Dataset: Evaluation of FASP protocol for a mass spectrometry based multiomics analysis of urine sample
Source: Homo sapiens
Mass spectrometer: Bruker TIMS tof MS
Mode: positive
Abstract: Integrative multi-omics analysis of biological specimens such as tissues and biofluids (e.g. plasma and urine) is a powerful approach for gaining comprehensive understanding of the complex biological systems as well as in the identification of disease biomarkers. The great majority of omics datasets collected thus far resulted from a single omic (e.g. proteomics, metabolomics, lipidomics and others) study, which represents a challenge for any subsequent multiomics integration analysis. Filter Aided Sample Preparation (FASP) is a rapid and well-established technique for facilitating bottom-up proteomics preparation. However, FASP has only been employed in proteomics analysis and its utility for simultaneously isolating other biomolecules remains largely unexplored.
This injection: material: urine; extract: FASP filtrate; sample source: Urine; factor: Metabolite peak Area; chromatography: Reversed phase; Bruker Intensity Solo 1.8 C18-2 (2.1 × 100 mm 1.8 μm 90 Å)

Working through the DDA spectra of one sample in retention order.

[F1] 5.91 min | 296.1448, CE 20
strong (>30%): 60.0798 [C3H10N+] 85.0268 [C4H5O2+] 296.1459 [precursor]
medium (5-30%): 44.0490 [C2H6N+] 57.0322 [C3H5O+] 107.0471 [C7H7O+] 135.0421 [C8H7O2+] 152.0793 237.0728 [C12H13O5+ (C3H9N lost)]
weak (<5%): 45.0574 52.0289 61.0822 86.0231 [C3H4NO2+] 115.0223 133.0660 [C9H9O+] 161.1083 277.0898 278.0833
Composition C15H22NO5+; not identified further. Likely class: Fatty Acyls.
Possible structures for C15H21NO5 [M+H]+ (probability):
0.28 4-hydroxyphenylacetoylcarnitine, C[N+](C)(C)CC(CC(=O)[O-])OC(=O)Cc1ccc(O)cc1
0.03 C[N+](C)(C)CC(CC(=O)[O-])OC(=O)Cc1cccc(O)c1 (in silico)
0.69 other

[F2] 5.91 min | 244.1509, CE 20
strong (>30%): 55.0534 [C4H7+] 85.0273 [C4H5O2+]
medium (5-30%): 45.0328 [C2H5O+] 56.0491 [C3H6N+] 57.0333 [C3H5O+] 58.0634 [C3H8N+] 60.0800 [C3H10N+] 69.0675 84.0801 [C5H10N+] 185.0801 [C9H13O4+ (C3H9N lost)]
weak (<5%): 41.0377 [C3H5+] 43.0164 [C2H3O+] 53.0102 83.0473 86.0325 130.0492 [C5H8NO3+] 186.0821 244.1528 [precursor]
Composition C12H22NO4+; not identified further. Likely class: Fatty Acyls.

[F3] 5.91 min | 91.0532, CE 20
strong (>30%): 65.0379 [C5H5+ (C2H2 lost)]
medium (5-30%): 50.0144 51.0225 [C4H3+ (C3H4 lost)] 53.0007 62.0137 63.0226 [C5H3+ (C2H4 lost)] 91.0539 [precursor]
weak (<5%): 40.0341 42.0094 54.0096 64.0288 70.0033
Composition C7H7+; not identified further. May be an in-source fragment.

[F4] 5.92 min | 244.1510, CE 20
strong (>30%): 85.0273 [C4H5O2+]
medium (5-30%): 41.0380 [C3H5+] 55.0540 [C4H7+] 57.0333 [C3H5O+] 60.0803 [C3H10N+] 83.0486 [C5H7O+] 86.0306 129.1005 140.1045 [C8H14NO+] 185.0793 [C9H13O4+ (C3H9N lost)] 198.1107 [C10H16NO3+ (C2H6O lost)] 244.1488
weak (<5%): 45.0328 [C2H5O+] 53.0368 [C4H5+] 69.0682 [C5H9+] 130.0673 156.0628 173.0970 [C12H13O+ (H9NO3 lost)]
Composition C12H22NO4+; not identified further. Likely class: Fatty Acyls.

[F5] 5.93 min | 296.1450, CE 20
strong (>30%): 60.0802 [C3H10N+] 85.0269 [C4H5O2+] 296.1454 [precursor]
medium (5-30%): 43.0175 [C2H3O+] 44.0488 [C2H6N+] 57.0335 [C3H5O+] 84.0784 107.0477 [C7H7O+] 161.1027 192.0997 [C11H14NO2+] 219.1108 237.0717 [C12H13O5+ (C3H9N lost)]
weak (<5%): 53.0389 [C4H5+] 61.0828 69.0676 [C5H9+] 135.0423 [C8H7O2+] 155.0692 [C8H11O3+] 164.1025
Composition C15H22NO5+; not identified further. Likely class: Fatty Acyls.
Possible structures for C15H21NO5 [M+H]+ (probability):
0.27 4-hydroxyphenylacetoylcarnitine, C[N+](C)(C)CC(CC(=O)[O-])OC(=O)Cc1ccc(O)cc1
0.03 C[N+](C)(C)CC(CC(=O)[O-])OC(=O)Cc1cccc(O)c1 (in silico)
0.70 other

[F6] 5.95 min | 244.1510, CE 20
strong (>30%): 85.0272 [C4H5O2+]
medium (5-30%): 55.0537 [C4H7+] 57.0333 [C3H5O+] 60.0799 [C3H10N+] 83.0478 [C5H7O+] 144.0998 [C7H14NO2+] 185.0786 [C9H13O4+ (C3H9N lost)] 244.1506 [precursor]
weak (<5%): 55.0636 57.0689 85.0480 101.0607 115.0427 178.0871 186.0816
Composition C12H22NO4+; not identified further. Likely class: Fatty Acyls.

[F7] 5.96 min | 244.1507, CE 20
strong (>30%): 60.0801 [C3H10N+] 85.0273 [C4H5O2+]
medium (5-30%): 55.0535 [C4H7+] 83.0482 [C5H7O+] 144.1013 [C7H14NO2+] 185.0788 [C9H13O4+ (C3H9N lost)] 244.1509 [precursor]
weak (<5%): 57.0332 [C3H5O+] 86.0308 101.0582 186.0822
Composition C12H22NO4+; not identified further. Likely class: Fatty Acyls.

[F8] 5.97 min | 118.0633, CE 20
strong (>30%): 63.0226 [C5H3+ (C3H5N lost)] 65.0375 [C5H5+ (C3H3N lost)] 91.0529 [C7H7+ (HCN lost)] 118.0604
medium (5-30%): 40.0257 41.0377 [C3H5+ (C5H3N lost)] 50.0147 51.0223 [C4H3+ (C4H5N lost)] 52.0265 53.0004 53.0367 [C4H5+ (C4H3N lost)] 53.0418 55.0528 62.0148 66.0405 89.0374 [C7H5+ (CH3N lost)]
weak (<5%): 59.9600 64.0291
Composition C8H8N+; not identified further. May be an in-source fragment.

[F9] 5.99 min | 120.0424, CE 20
strong (>30%): 65.0380 [C5H5+ (C2HNO lost)]
medium (5-30%): 51.0224 [C4H3+ (C3H3NO lost)] 52.9999 64.9229 92.0492 [C6H6N+ (CO lost)] 104.0464
weak (<5%): 53.9975 54.0095
Composition C7H6NO+; not identified further.
Possible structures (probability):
0.16 2-Aminobenzoic acid, Nc1ccccc1C(=O)O as [M+H-H2O]+
0.04 2-Hydroxybenzonitrile, N#Cc1ccccc1O as [M+H]+
0.80 other

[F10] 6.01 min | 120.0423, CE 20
strong (>30%): 65.0379 [C5H5+ (C2HNO lost)]
medium (5-30%): 53.0005 [C3HO+ (C4H5N lost)] 53.0095
weak (<5%): 42.0090 53.0447 54.0096 58.9937 64.9992 66.0425 91.0525 92.0488 [C6H6N+ (CO lost)]
Composition C7H6NO+; not identified further.

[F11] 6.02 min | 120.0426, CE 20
strong (>30%): 65.0381 [C5H5+ (C2HNO lost)]
medium (5-30%): 41.0431 53.0025 [C3HO+ (C4H5N lost)] 66.0323 [C4H4N+ (C3H2O lost)] 66.0408 92.0487 [C6H6N+ (CO lost)]
weak (<5%): 50.0145 52.0194 53.0365 [C4H5+ (C3HNO lost)]
Composition C7H6NO+; not identified further.

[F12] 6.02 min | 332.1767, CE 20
strong (>30%): 55.0535 [C4H7+] 72.0797 [C4H10N+] 169.0041 187.1059 [C8H15N2O3+]
medium (5-30%): 43.0175 [C2H3O+] 44.0489 [C2H6N+] 46.0291 [CH4NO+] 54.0330 [C3H4N+] 57.0313 74.0230 [C2H4NO2+] 82.0278 [C4H4NO+] 85.0270 [C4H5O2+] 108.0428 [C6H6NO+] 118.0838 [C5H12NO2+] 141.0105 168.0631 [C8H10NO3+] 201.0304 215.1005 [C9H15N2O4+]
Likely formula C14H25N3O6 ([M+H]+, ion C14H26N3O6+).

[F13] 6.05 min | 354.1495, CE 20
strong (>30%): 151.0371 [C8H7O3+] 354.1501 [precursor]
medium (5-30%): 45.0325 [C2H5O+] 60.0805 [C3H10N+] 65.0374 [C5H5+] 85.0272 [C4H5O2+] 108.0170 123.0428 [C7H7O2+] 159.0903 161.0728 295.0751
weak (<5%): 43.0185 [C2H3O+] 53.0380 [C4H5+] 55.0547 [C4H7+] 57.0330 67.0534 [C5H7+] 153.0535 193.0465 [C10H9O4+]
Composition C17H24NO7+; not identified further.

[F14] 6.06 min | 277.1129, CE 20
strong (>30%): 55.0531 [C4H7+] 128.0694 185.1031 [C10H14N2Na+ (C2H4O4 lost)] 277.1139 [precursor]
medium (5-30%): 41.0387 [C3H5+] 53.0415 55.0609 56.0499 [C3H6N+] 58.0646 [C3H8N+] 71.0845 [C5H11+] 84.0597 121.0288 [C7H5O2+] 134.0595 [C8H8NO+] 151.0727 157.0739 198.0794 200.9810 259.1042 [C12H16N2NaO3+ (H2O lost)]
Composition C12H18N2NaO4+; not identified further. Another ion of the same compound would help confirm this.

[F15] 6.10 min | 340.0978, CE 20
strong (>30%): 164.0690 [C9H10NO2+]
medium (5-30%): 55.0171 [C3H3O+] 110.0589 [C6H8NO+] 122.0583 [C7H8NO+] 134.0260 146.0584 [C9H8NO+] 165.0710 167.0550 [C5H11O6+]
weak (<5%): 53.0369 57.0331 71.0118 73.0288 88.0197 118.0657 132.0448 [C8H6NO+] 141.0165 188.0679 [C11H10NO2+] 290.1681
Likely formula C15H17NO8 ([M+H]+, ion C15H18NO8+). Likely class: Organooxygen compounds.
Possible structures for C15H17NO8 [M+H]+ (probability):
0.18 O=C1CCc2cc(OC3OC(C(=O)O)C(O)C(O)C3O)ccc2N1
0.06 C=CC(=O)Nc1ccc(OC2OC(C(=O)O)C(O)C(O)C2O)cc1
0.03 O=C1CCc2ccc(OC3OC(C(=O)O)C(O)C(O)C3O)cc2N1 (in silico)
0.73 other

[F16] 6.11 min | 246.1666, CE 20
strong (>30%): 57.0690 [C4H9+] 60.0799 [C3H10N+] 85.0271 [C4H5O2+]
medium (5-30%): 144.1001 [C7H14NO2+] 187.0955 [C9H15O4+ (C3H9N lost)] 246.1675 [precursor]
weak (<5%): 45.0578 85.0642 [C5H9O+] 172.0962 188.0956
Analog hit: CAR 4:0 | [M]+ | delta +14.0157 | +CH2. Ion formula C12H24NO4+. Reads as one more CH2 (methylated form or homolog). The formula is firmer than the structure.

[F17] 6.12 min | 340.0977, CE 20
strong (>30%): 164.0683 [C9H10NO2+]
medium (5-30%): 110.0579 [C6H8NO+] 122.0579 [C7H8NO+] 146.0582 [C9H8NO+] 165.0710
weak (<5%): 45.0332 55.0171 73.0276 88.0210 134.0256 136.0732 149.0447 158.0249 167.0558 340.0981 [precursor]
Likely formula C15H17NO8 ([M+H]+, ion C15H18NO8+). Likely class: Organooxygen compounds.
Possible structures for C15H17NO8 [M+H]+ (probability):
0.18 O=C1CCc2cc(OC3OC(C(=O)O)C(O)C(O)C3O)ccc2N1
0.06 C=CC(=O)Nc1ccc(OC2OC(C(=O)O)C(O)C(O)C2O)cc1
0.03 O=C1CCc2ccc(OC3OC(C(=O)O)C(O)C(O)C3O)cc2N1 (in silico)
0.73 other

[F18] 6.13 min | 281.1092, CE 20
strong (>30%): 45.0328 [C2H5O+] 70.0278 [C3H4NO+] 120.0789 [C8H10N+]
medium (5-30%): 43.0173 [C2H3O+] 44.0488 [C2H6N+] 46.0280 [CH4NO+] 74.0223 [C2H4NO2+] 103.0526 [C8H7+] 131.0479 [C9H7O+] 136.0623 166.0842 [C9H12NO2+] 235.1032
weak (<5%): 71.0295 101.1358 104.0570 146.0940 [C10H12N+] 149.0581 [C9H9O2+] 218.0793
Likely formula C13H16N2O5 ([M+H]+, ion C13H17N2O5+).
Possible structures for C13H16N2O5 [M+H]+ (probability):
0.45 beta-aspartyl-phenylalanine, NC(CC(=O)NC(Cc1ccccc1)C(=O)O)C(=O)O
0.55 other

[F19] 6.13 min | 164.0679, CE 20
strong (>30%): 53.9965 [C2NO+] 58.9939 76.0191
medium (5-30%): 54.0326 [C3H4N+] 81.9359 90.0637
Composition C9H10NO2+; not identified further. May be an in-source fragment.

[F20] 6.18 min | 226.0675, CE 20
strong (>30%): 151.0372 [C8H7O3+ (C2H5NO2 lost)]
medium (5-30%): 41.0388 [C3H5+] 51.0219 [C4H3+] 52.0298 53.0386 [C4H5+] 55.0169 [C3H3O+] 65.0383 [C5H5+] 108.0192 115.0528 [C9H7+] 123.0415 [C7H7O2+] 152.0396
weak (<5%): 54.0458 56.9632 67.0540 [C5H7+] 98.0590 126.0567 143.0586 159.0316
Composition C10H12NO5+; not identified further. Likely class: Carboxylic acids and derivatives.

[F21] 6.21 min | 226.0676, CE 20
strong (>30%): 151.0365 [C8H7O3+ (C2H5NO2 lost)]
medium (5-30%): 123.0415 152.0397
weak (<5%): 108.0186 124.0461 136.0135 164.1068
Composition C10H12NO5+; not identified further. Likely class: Carboxylic acids and derivatives.

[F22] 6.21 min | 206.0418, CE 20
strong (>30%): 51.0225 [C4H3+] 53.0380 [C4H5+] 77.0376 [C6H5+] 132.0428 [C8H6NO+ (C2H2O3 lost)] 160.0368 [C9H6NO2+ (CH2O2 lost)] 178.0473 [C9H8NO3+ (CO lost)]
medium (5-30%): 41.0370 43.0174 [C2H3O+] 55.0190 [C3H3O+] 68.0127 [C3H2NO+] 69.0350 [C4H5O+] 81.0322 [C5H5O+] 81.0687 83.0465 129.0535 161.0413 179.0507 206.0421 [precursor]
Likely formula C10H7NO4 ([M+H]+, ion C10H8NO4+).
Possible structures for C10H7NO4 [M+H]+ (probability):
0.12 xanthurenic acid, O=C(O)c1cc(O)c2cccc(O)c2n1
0.88 other

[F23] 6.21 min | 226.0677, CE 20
strong (>30%): 151.0367 [C8H7O3+ (C2H5NO2 lost)]
medium (5-30%): 108.0186 123.0422 [C7H7O2+]
weak (<5%): 53.0377 67.0531 152.0403
Composition C10H12NO5+; not identified further. Likely class: Carboxylic acids and derivatives.

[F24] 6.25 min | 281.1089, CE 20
strong (>30%): 46.0283 [CH4NO+] 70.0277 [C3H4NO+] 120.0789 [C8H10N+]
medium (5-30%): 44.0486 [C2H6N+] 45.0334 [C2H5O+] 74.0226 [C2H4NO2+] 103.0523 [C8H7+] 131.0473 [C9H7O+] 148.0720 149.0567 [C4H9N2O4+] 166.0838 [C9H12NO2+] 189.0983 235.1048 [C12H15N2O3+ (CH2O2 lost)]
weak (<5%): 42.0332 [C2H4N+] 71.0303 121.0813 176.0688 263.0980
Likely formula C13H16N2O5 ([M+H]+, ion C13H17N2O5+).
Possible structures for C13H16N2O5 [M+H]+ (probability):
0.45 beta-aspartyl-phenylalanine, NC(CC(=O)NC(Cc1ccccc1)C(=O)O)C(=O)O
0.55 other

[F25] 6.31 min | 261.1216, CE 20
strong (>30%): 41.0379 [C3H5+] 70.0277 [C3H4NO+] 70.0643 [C4H8N+] 91.0525 [C7H7+] 107.0471 [C7H7O+] 120.0789 [C8H10N+] 136.0731 [C8H10NO+] 189.0970 261.1191 [precursor]
medium (5-30%): 44.0490 [C2H6N+] 55.0174 [C3H3O+] 60.0807 [C3H10N+] 103.0538 [C8H7+] 116.0692 [C5H10NO2+] 130.0622 141.1023 [C7H13N2O+] 172.0723 198.1276
Tentative composition C14H17N2O3+.

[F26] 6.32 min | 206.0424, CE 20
strong (>30%): 53.0375 [C4H5+] 77.0370 [C6H5+] 132.0425 [C8H6NO+ (C2H2O3 lost)] 160.0368 [C9H6NO2+ (CH2O2 lost)] 178.0469 [C9H8NO3+ (CO lost)] 206.0417 [precursor]
medium (5-30%): 42.0325 [C2H4N+] 50.0142 51.0228 [C4H3+] 52.0297 56.0560 65.0361 104.0460 130.0641 133.0453 150.0528 [C8H8NO2+ (C2O2 lost)] 161.0382 188.0320 [C10H6NO3+ (H2O lost)]
Tentative composition C10H8NO4+.

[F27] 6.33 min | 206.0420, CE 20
strong (>30%): 51.0220 [C4H3+] 132.0432 [C8H6NO+ (C2H2O3 lost)] 160.0368 [C9H6NO2+ (CH2O2 lost)] 178.0484 [C9H8NO3+ (CO lost)]
medium (5-30%): 44.9784 46.0643 52.0264 53.0378 [C4H5+] 53.0468 58.9928 63.0202 77.0389 [C6H5+] 107.0478 [C7H7O+ (C3HNO3 lost)] 133.0729 156.0389 177.0176 [C9H5O4+ (CH3N lost)] 188.0345 [C10H6NO3+ (H2O lost)] 206.0405
Composition C10H8NO4+; not identified further.
Possible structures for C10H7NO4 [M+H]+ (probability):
0.25 xanthurenic acid, O=C(O)c1cc(O)c2cccc(O)c2n1
0.07 6-hydroxykynurenic acid, O=C(O)c1cc(=O)c2cc(O)ccc2[nH]1
0.68 other

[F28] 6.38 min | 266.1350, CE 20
strong (>30%): 60.0801 [C3H10N+] 85.0274 [C4H5O2+]
medium (5-30%): 41.0385 [C3H5+] 45.0325 [C2H5O+] 53.0377 [C4H5+] 55.0536 [C4H7+] 56.0490 [C3H6N+] 57.0331 [C3H5O+] 57.0695 [C4H9+] 77.0381 [C6H5+] 105.0322 [C7H5O+] 123.0437 [C7H7O2+] 178.0834 [C10H12NO2+ (C4H8O2 lost)] 179.1170 207.0630 [C11H11O4+ (C3H9N lost)] 266.1360 [precursor]
weak (<5%): 51.0226 [C4H3+] 55.0183 [C3H3O+]
Composition C14H20NO4+; not identified further.

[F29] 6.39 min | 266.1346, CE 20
strong (>30%): 85.0271 [C4H5O2+]
medium (5-30%): 53.0377 [C4H5+] 57.0328 [C3H5O+] 60.0805 [C3H10N+] 105.0321 [C7H5O+] 207.0634 [C11H11O4+ (C3H9N lost)] 266.1356 [precursor]
weak (<5%): 43.0170 45.0329 [C2H5O+] 45.0564 51.0225 [C4H3+] 55.0159 55.0542 58.0655 77.0384 [C6H5+] 86.0297 130.0638 221.1266
Composition C14H20NO4+; not identified further.
